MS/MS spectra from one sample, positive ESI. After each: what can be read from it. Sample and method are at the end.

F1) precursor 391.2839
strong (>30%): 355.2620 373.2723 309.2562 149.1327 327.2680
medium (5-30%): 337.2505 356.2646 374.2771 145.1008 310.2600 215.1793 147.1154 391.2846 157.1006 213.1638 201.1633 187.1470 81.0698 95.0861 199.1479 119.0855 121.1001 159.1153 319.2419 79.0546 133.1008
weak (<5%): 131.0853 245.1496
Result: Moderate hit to 12-Ketolithocholic acid, CC(CCC(=O)O)C1CCC2C3CCC4CC(O)CCC4(C)C3CC(=O)C12C; C24H38O4 as [M+H]+. The formula is firmer than the structure. Retention 3.6 min.
Peaks: 391.2846 precursor | 373.2723 C24H37O3+ (loss of H2O) | 355.2620 C24H35O2+ (loss of 2 H2O) | 337.2505 C24H33O+ (loss of 3 H2O) | 327.2680 C23H35O+ (loss of CH2O2 + H2O) | 319.2419 C24H31+ (loss of H8O4) | 309.2562 C23H33+ (loss of CH6O4) | 215.1793 C16H23+ | 213.1638 C16H21+ | 201.1633 C15H21+ | 199.1479 C15H19+ | 187.1470 C14H19+ | 157.1006 C12H13+ | 149.1327 C11H17+ | 147.1154 C11H15+ | 145.1008 C11H13+ | 133.1008 C10H13+ | 131.0853 C10H11+ | 121.1001 C9H13+ | 119.0855 C9H11+ | 95.0861 C7H11+ | 81.0698 C6H9+

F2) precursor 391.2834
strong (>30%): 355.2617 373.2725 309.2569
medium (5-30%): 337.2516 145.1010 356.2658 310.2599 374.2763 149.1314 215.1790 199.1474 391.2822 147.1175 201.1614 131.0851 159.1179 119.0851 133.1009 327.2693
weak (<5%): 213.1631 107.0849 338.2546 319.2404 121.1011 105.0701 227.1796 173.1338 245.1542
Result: [M+H]+, C24H38O4, CC(CCC(=O)O)C1CCC2C3CCC4CC(O)CCC4(C)C3CC(=O)C12C, 12-Ketolithocholic acid [level 2]. Retention 3.6 min.
Peaks: 391.2822 precursor | 373.2725 C24H37O3+ (loss of H2O) | 355.2617 C24H35O2+ (loss of 2 H2O) | 337.2516 C24H33O+ (loss of 3 H2O) | 319.2404 C24H31+ (loss of H8O4) | 309.2569 C23H33+ (loss of CH6O4) | 245.1542 C16H21O2+ | 227.1796 C17H23+ | 215.1790 C16H23+ | 213.1631 C16H21+ | 199.1474 C15H19+ | 149.1314 C11H17+ | 145.1010 C11H13+ | 133.1009 C10H13+ | 131.0851 C10H11+ | 121.1011 C9H13+ | 119.0851 C9H11+ | 107.0849 C8H11+ | 105.0701 C8H9+

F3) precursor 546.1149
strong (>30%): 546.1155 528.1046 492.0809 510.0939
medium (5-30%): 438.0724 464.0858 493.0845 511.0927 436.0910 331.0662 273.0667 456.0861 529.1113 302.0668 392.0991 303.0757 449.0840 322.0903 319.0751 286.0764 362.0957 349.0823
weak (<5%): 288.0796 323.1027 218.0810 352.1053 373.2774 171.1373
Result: Level 4: C17H17F2N9O10 | [M+H]+. Retention 3.6 min.
Peaks: 546.1155 precursor | 529.1113 C17H17F2N9O9+• | 528.1046 C17H16F2N9O9+ (loss of H2O) | 511.0927 C17H16FN8O10+ (loss of H2FN) | 510.0939 C17H14F2N9O8+ (loss of 2 H2O) | 492.0809 C17H12F2N9O7+ (loss of 3 H2O) | 456.0861 C13H14N9O10+ (loss of C4H4F2) | 449.0840 C14H15F2N6O9+ (loss of C3H3N3O)

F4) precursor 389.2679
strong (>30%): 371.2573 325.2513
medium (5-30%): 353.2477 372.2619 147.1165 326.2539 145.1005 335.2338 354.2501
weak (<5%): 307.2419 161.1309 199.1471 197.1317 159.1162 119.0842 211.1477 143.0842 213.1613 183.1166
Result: Composition C24H37O4+; not identified further. Class: Steroids and steroid derivatives. Retention 3.7 min.
Peaks: 371.2573 C24H35O3+ (loss of H2O) | 353.2477 C24H33O2+ (loss of 2 H2O) | 325.2513 C23H33O+ (loss of CH2O2 + H2O) | 307.2419 C23H31+ (loss of CH6O4) | 199.1471 C15H19+ | 147.1165 C11H15+ | 145.1005 C11H13+

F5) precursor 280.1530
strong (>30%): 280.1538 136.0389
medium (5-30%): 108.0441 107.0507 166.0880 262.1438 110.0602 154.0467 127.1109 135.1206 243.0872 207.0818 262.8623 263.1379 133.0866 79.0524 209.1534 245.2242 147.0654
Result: Composition C15H22NO4+; not identified further. Class: Benzene and substituted derivatives. Retention 3.7 min.
Peaks: 280.1538 precursor | 262.1438 C15H20NO3+ (loss of H2O) | 209.1534 C13H21O2+ (loss of C2HNO2) | 147.0654 C6H11O4+ | 136.0389 C7H6NO2+ | 127.1109 C8H15O+ | 110.0602 C6H8NO+ | 108.0441 C6H6NO+

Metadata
Species: Homo sapiens
Mass spectrometer: maXis
Extract: 90% ethanol
Material: feces (swab extract)
Data set: AMG 500 09202016
